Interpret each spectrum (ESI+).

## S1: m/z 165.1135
82.0654 ... 1
83.0604 ... 59 = C4H7N2+
107.0603 ... 9 = C6H7N2+
123.0915 ... 4 = C7H11N2+
124.0868 ... 17 = C6H10N3+
147.0918 ... 2
148.0867 ... 53 = C8H10N3+
165.1134 ... 100 = C8H13N4+ (precursor)
-> Composition C8H13N4+; not identified further. Elutes at 763 s.

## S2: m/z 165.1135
83.0605 ... 58 = C4H7N2+
95.0491 ... 1
107.0603 ... 10 = C6H7N2+
123.0914 ... 4 = C7H11N2+
124.0868 ... 18 = C6H10N3+
125.0709 ... 1
137.1073 ... 1
147.0916 ... 2
148.0868 ... 52 = C8H10N3+
165.1135 ... 100 = C8H13N4+ (precursor)
-> Composition C8H13N4+; not identified further. Elutes at 769 s.

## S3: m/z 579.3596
85.1012 ... 17 = C6H13+
254.7152 ... 2
282.2795 ... 5
324.2889 ... 2
327.0780 ... 100 = C18H16O4P+
336.2997 ... 2
343.6537 ... 2
453.2187 ... 63 = C27H34O4P+
503.2458 ... 2
579.3593 ... 58 = C36H52O4P+ (precursor)
-> Likely formula C36H51O4P ([M+H]+, ion C36H52O4P+). Class: Organic phosphoric acids and derivatives. Elutes at 723 s.
Structure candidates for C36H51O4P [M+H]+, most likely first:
  bis(4-nonylphenyl) phenyl phosphate, CCCCCCCCCc1ccc(OP(=O)(Oc2ccccc2)Oc2ccc(CCCCCCCCC)cc2)cc1 5%
  bis(2-nonylphenyl) phenyl phosphate, CCCCCCCCCc1ccccc1OP(=O)(Oc1ccccc1)Oc1ccccc1CCCCCCCCC 5%
  something else 90%

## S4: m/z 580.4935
153.0544 ... 7 = C8H9O3+
181.0499 ... 7 = C9H9O4+
209.1173 ... 94 = C12H17O3+
237.1122 ... 100 = C13H17O4+
293.1750 ... 25 = C17H25O4+
327.0781 ... 9
328.0814 ... 10
507.4039 ... 9 = C31H55O5+
517.4600 ... 7 = C34H61O3+
563.4672 ... 7 = C35H63O5+
-> Likely formula C35H62O5 ([M+NH4]+, ion C35H66NO5+). Elutes at 726 s.

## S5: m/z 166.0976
83.0605 ... 5 = C4H7N2+
84.0637 ... 3
124.0869 ... 100 = C6H10N3+
125.0709 ... 10 = C6H9N2O+
125.0821 ... 20
148.0867 ... 4 = C8H10N3+
149.0706 ... 4
149.0819 ... 6
149.0907 ... 2
166.0971 ... 58 = C8H12N3O+ (precursor)
-> Likely formula C8H11N3O ([M+H]+, ion C8H12N3O+). Elutes at 740 s.
Structure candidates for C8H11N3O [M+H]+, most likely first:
  N-(2,5-dimethylpyrimidin-4-yl)acetamide, CC(=O)Nc1nc(C)ncc1C (in silico) 9%
  CC(=O)Nc1cnc(C)nc1C (in silico) 4%
  CC(=O)Nc1nc(C)cnc1C (in silico) 4%
  something else 83%

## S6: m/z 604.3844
87.0441 ... 34 = C4H7O2+
121.0648 ... 16 = C8H9O+
161.0958 ... 1
163.0753 ... 12 = C10H11O2+
177.1273 ... 100 = C12H17O+
207.1015 ... 54 = C12H15O3+
219.1379 ... 7 = C14H19O2+
263.1641 ... 63 = C16H23O3+
475.2328 ... 3
-> Composition C34H54NO8+; not identified further. Class: Benzene and substituted derivatives. Elutes at 676 s.

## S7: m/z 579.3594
85.1013 ... 16 = C6H13+
136.1308 ... 2
241.9859 ... 3
296.2590 ... 10
310.3100 ... 9
327.0781 ... 100 = C18H16O4P+
327.3355 ... 3
453.2191 ... 55 = C27H34O4P+
503.7922 ... 2
579.3594 ... 67 = C36H52O4P+ (precursor)
-> Likely formula C36H51O4P ([M+H]+, ion C36H52O4P+). Class: Organic phosphoric acids and derivatives. Elutes at 728 s.
Structure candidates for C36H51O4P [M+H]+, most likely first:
  bis(4-nonylphenyl) phenyl phosphate, CCCCCCCCCc1ccc(OP(=O)(Oc2ccccc2)Oc2ccc(CCCCCCCCC)cc2)cc1 5%
  bis(2-nonylphenyl) phenyl phosphate, CCCCCCCCCc1ccccc1OP(=O)(Oc1ccccc1)Oc1ccccc1CCCCCCCCC 5%
  something else 90%

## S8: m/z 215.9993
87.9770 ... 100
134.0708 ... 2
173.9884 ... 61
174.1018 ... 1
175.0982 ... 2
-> Unassigned. Elutes at 773 s.

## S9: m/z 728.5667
81.0702 ... 17 = C6H9+
83.0855 ... 15 = C6H11+
95.0856 ... 21 = C7H11+
109.1012 ... 100 = C8H13+
155.1064 ... 13 = C9H15O2+
173.1171 ... 15 = C9H17O3+
397.2582 ... 88 = C22H37O6+
493.3888 ... 76 = C30H53O5+
507.4030 ... 40 = C31H55O5+
647.4857 ... 15 = C39H67O7+
-> Likely formula C41H74O9 ([M+NH4]+, ion C41H78NO9+). Elutes at 684 s.

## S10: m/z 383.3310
81.0699 ... 11 = C6H9+
95.0854 ... 10 = C7H11+
97.0647 ... 5 = C6H9O+
107.0855 ... 4 = C8H11+
109.1011 ... 5 = C8H13+
135.1168 ... 5 = C10H15+
161.0959 ... 5 = C11H13O+
163.1477 ... 4 = C12H19+
247.2419 ... 10 = C18H31+
383.3308 ... 100 = C27H43O+ (precursor)
-> Composition C27H43O+; not identified further. Class: Steroids and steroid derivatives. Elutes at 711 s.

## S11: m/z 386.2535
87.0441 ... 41 = C4H7O2+
89.0597 ... 4
121.0647 ... 29 = C8H9O+
133.0858 ... 4
163.0753 ... 10 = C10H11O2+
177.1273 ... 54 = C12H17O+
207.1015 ... 100 = C12H15O3+
219.1382 ... 4
263.1641 ... 20
313.1640 ... 16 = C16H25O6+
-> Composition C20H36NO6+; not identified further. Class: Benzene and substituted derivatives. Elutes at 673 s.

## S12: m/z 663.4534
251.0462 ... 1
327.0778 ... 19
383.1404 ... 35 = C22H24O4P+
439.2030 ... 57 = C26H32O4P+
495.2654 ... 100 = C30H40O4P+
551.3280 ... 52 = C34H48O4P+
607.3904 ... 31 = C38H56O4P+
663.4527 ... 7 = C42H64O4P+ (precursor)
-> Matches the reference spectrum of Tris(2,4-di-tert-butylphenyl)phosphate. Formula C42H63O4P, ion [M+H]+, structure CC(C)(C)c1ccc(OP(=O)(Oc2ccc(C(C)(C)C)cc2C(C)(C)C)Oc2ccc(C(C)(C)C)cc2C(C)(C)C)c(C(C)(C)C)c1. (Organic acids and derivatives > Organic phosphoric acids and derivatives). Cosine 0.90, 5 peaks. Elutes at 666 s.

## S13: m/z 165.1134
83.0605 ... 58 = C4H7N2+
107.0604 ... 6 = C6H7N2+
123.0916 ... 3 = C7H11N2+
124.0869 ... 13 = C6H10N3+
125.0709 ... 1
147.0916 ... 2
148.0868 ... 49 = C8H10N3+
165.1136 ... 100 = C8H13N4+ (precursor)
-> Composition C8H13N4+; not identified further. Elutes at 747 s.

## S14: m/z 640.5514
84.0445 ... 14 = C4H6NO+
95.0856 ... 10 = C7H11+
110.0601 ... 18 = C6H8NO+
114.0549 ... 18 = C5H8NO2+
278.2479 ... 48 = C18H32NO+
296.2582 ... 30 = C18H34NO2+
310.2741 ... 100 = C19H36NO2+
590.5143 ... 12 = C37H68NO4+
604.5294 ... 26 = C38H70NO4+
622.5402 ... 28 = C38H72NO5+
-> Composition C38H74NO6+; not identified further. Elutes at 703 s.

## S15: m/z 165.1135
83.0605 ... 60 = C4H7N2+
107.0603 ... 8 = C6H7N2+
123.0915 ... 4 = C7H11N2+
124.0759 ... 2
124.0868 ... 15 = C6H10N3+
125.0709 ... 1
137.1069 ... 1
147.0914 ... 1
148.0867 ... 52 = C8H10N3+
165.1135 ... 100 = C8H13N4+ (precursor)
-> Composition C8H13N4+; not identified further. Elutes at 758 s.

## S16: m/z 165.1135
83.0604 ... 57 = C4H7N2+
107.0603 ... 11 = C6H7N2+
109.0759 ... 1
123.0914 ... 4 = C7H11N2+
124.0759 ... 2
124.0868 ... 17 = C6H10N3+
125.0711 ... 1
147.0916 ... 1
148.0867 ... 54 = C8H10N3+
165.1135 ... 100 = C8H13N4+ (precursor)
-> Composition C8H13N4+; not identified further. Elutes at 774 s.

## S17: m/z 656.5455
81.0700 ... 17 = C6H9+
95.0854 ... 21 = C7H11+
114.0548 ... 24 = C5H8NO2+
248.2372 ... 27 = C17H30N+
276.2318 ... 18 = C18H30NO+
308.2583 ... 100 = C19H34NO2+
326.2687 ... 98 = C19H36NO3+
344.2790 ... 21 = C19H38NO4+
620.5266 ... 68 = C38H70NO5+
638.5355 ... 24 = C38H72NO6+
-> Likely formula C38H73NO7 ([M+H]+, ion C38H74NO7+). Elutes at 680 s.

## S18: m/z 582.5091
81.0699 ... 7 = C6H9+
83.0856 ... 6 = C6H11+
90.0549 ... 100 = C3H8NO2+
95.0854 ... 8 = C7H11+
97.1012 ... 7 = C7H13+
121.1008 ... 7 = C9H13+
135.1165 ... 6 = C10H15+
233.2263 ... 5 = C17H29+
340.2843 ... 43 = C20H38NO3+
358.2949 ... 18 = C20H40NO4+
-> Composition C35H68NO5+; not identified further. Class: Carboxylic acids and derivatives. Elutes at 671 s.

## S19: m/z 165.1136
83.0605 ... 63 = C4H7N2+
107.0604 ... 7 = C6H7N2+
123.0916 ... 3 = C7H11N2+
124.0869 ... 15 = C6H10N3+
125.0710 ... 1
137.1072 ... 1
147.0917 ... 2
148.0868 ... 49 = C8H10N3+
165.1136 ... 100 = C8H13N4+ (precursor)
-> Composition C8H13N4+; not identified further. Elutes at 753 s.

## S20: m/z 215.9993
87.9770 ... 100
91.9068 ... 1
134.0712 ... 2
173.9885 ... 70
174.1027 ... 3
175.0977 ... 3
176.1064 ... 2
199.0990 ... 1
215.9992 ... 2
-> Unassigned. Elutes at 778 s.

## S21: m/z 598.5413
83.0856 ... 16 = C6H11+
84.0444 ... 17 = C4H6NO+
110.0602 ... 22 = C6H8NO+
278.2469 ... 30 = C18H32NO+
292.2635 ... 16 = C19H34NO+
296.2585 ... 100 = C18H34NO2+
310.2732 ... 56 = C19H36NO2+
324.2902 ... 45 = C20H38NO2+
562.5205 ... 62 = C36H68NO3+
580.5289 ... 82 = C36H70NO4+
-> Likely formula C36H71NO5 ([M+H]+, ion C36H72NO5+). Elutes at 736 s.

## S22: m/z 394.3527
83.0859 ... 8 = C6H11+
85.1012 ... 15 = C6H13+
89.0598 ... 100
97.1011 ... 4
107.0701 ... 6 = C4H11O3+
133.0858 ... 46
151.0965 ... 8 = C6H15O4+
177.1123 ... 10
195.1225 ... 54 = C8H19O5+
377.3257 ... 40 = C21H45O5+
-> Likely formula C21H44O5 ([M+NH4]+, ion C21H48NO5+). Class: Organooxygen compounds. Elutes at 669 s.
Structure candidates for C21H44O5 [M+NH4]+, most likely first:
  2-[2-[2-(2-tridecoxyethoxy)ethoxy]ethoxy]ethanol, CCCCCCCCCCCCCOCCOCCOCCOCCO 13%
  2-[2-[2-(2-tridecan-7-yloxyethoxy)ethoxy]ethoxy]ethanol, CCCCCCC(CCCCCC)OCCOCCOCCOCCO 6%
  CCCCCCCCCCCC(C)OCCOCCOCCOCCO (in silico) 4%
  something else 77%

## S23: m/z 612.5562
110.0599 ... 12 = C6H8NO+
262.2528 ... 13 = C18H32N+
278.2478 ... 30 = C18H32NO+
292.2635 ... 19 = C19H34NO+
296.2581 ... 28 = C18H34NO2+
310.2739 ... 100 = C19H36NO2+
328.2846 ... 16 = C19H38NO3+
534.4877 ... 15 = C34H64NO3+
576.5347 ... 38 = C37H70NO3+
594.5466 ... 47 = C37H72NO4+
-> Likely formula C37H73NO5 ([M+H]+, ion C37H74NO5+). Elutes at 680 s.

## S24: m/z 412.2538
81.0700 ... 10 = C6H9+
83.0856 ... 12 = C6H11+
99.0803 ... 8 = C6H11O+
103.0388 ... 47 = C4H7O3+
123.1167 ... 29 = C9H15+
155.1430 ... 72 = C10H19O+
173.1535 ... 14 = C10H21O2+
185.1534 ... 100 = C11H21O2+
203.1642 ... 12 = C11H23O3+
215.1637 ... 16 = C12H23O3+
-> Likely formula C18H34O9 ([M+NH4]+, ion C18H38NO9+). Elutes at 667 s.

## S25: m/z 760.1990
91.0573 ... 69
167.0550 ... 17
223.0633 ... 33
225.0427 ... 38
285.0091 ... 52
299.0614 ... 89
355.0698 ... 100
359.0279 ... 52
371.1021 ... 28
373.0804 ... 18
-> Unknown. Elutes at 767 s.

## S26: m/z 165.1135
83.0605 ... 56 = C4H7N2+
107.0603 ... 11 = C6H7N2+
123.0915 ... 4 = C7H11N2+
124.0868 ... 18 = C6H10N3+
125.0709 ... 1
137.1072 ... 1
147.0916 ... 1
148.0868 ... 57 = C8H10N3+
165.1135 ... 100 = C8H13N4+ (precursor)
-> Composition C8H13N4+; not identified further. Elutes at 779 s.

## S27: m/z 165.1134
83.0605 ... 56 = C4H7N2+
107.0604 ... 5 = C6H7N2+
122.0713 ... 1
123.0915 ... 4 = C7H11N2+
124.0760 ... 2
124.0869 ... 13 = C6H10N3+
147.0917 ... 2
148.0869 ... 46 = C8H10N3+
165.1136 ... 100 = C8H13N4+ (precursor)
-> Composition C8H13N4+; not identified further. Elutes at 742 s.

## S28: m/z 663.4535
251.0475 ... 1
327.0395 ... 1
327.0778 ... 21
383.1404 ... 37 = C22H24O4P+
439.2032 ... 52 = C26H32O4P+
495.2654 ... 100 = C30H40O4P+
551.3278 ... 55 = C34H48O4P+
607.3904 ... 37 = C38H56O4P+
663.4521 ... 7 = C42H64O4P+ (precursor)
-> [M+H]+, C42H63O4P, CC(C)(C)c1ccc(OP(=O)(Oc2ccc(C(C)(C)C)cc2C(C)(C)C)Oc2ccc(C(C)(C)C)cc2C(C)(C)C)c(C(C)(C)C)c1, Tris(2,4-di-tert-butylphenyl)phosphate [level 2]. Class: Organic acids and derivatives > Organic phosphoric acids and derivatives. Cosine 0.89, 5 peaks. Elutes at 671 s.

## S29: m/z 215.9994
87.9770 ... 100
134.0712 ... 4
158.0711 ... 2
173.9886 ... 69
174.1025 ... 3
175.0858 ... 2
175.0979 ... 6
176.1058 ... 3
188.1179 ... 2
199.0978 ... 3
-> Unassigned. Elutes at 784 s.

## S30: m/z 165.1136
83.0604 ... 54 = C4H7N2+
107.0603 ... 22 = C6H7N2+
123.0915 ... 4 = C7H11N2+
124.0868 ... 17 = C6H10N3+
125.0709 ... 2
147.0917 ... 1
148.0867 ... 72 = C8H10N3+
165.1135 ... 100 = C8H13N4+ (precursor)
-> Composition C8H13N4+; not identified further. Elutes at 785 s.

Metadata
Mass spectrometer: Q Exactive
Sample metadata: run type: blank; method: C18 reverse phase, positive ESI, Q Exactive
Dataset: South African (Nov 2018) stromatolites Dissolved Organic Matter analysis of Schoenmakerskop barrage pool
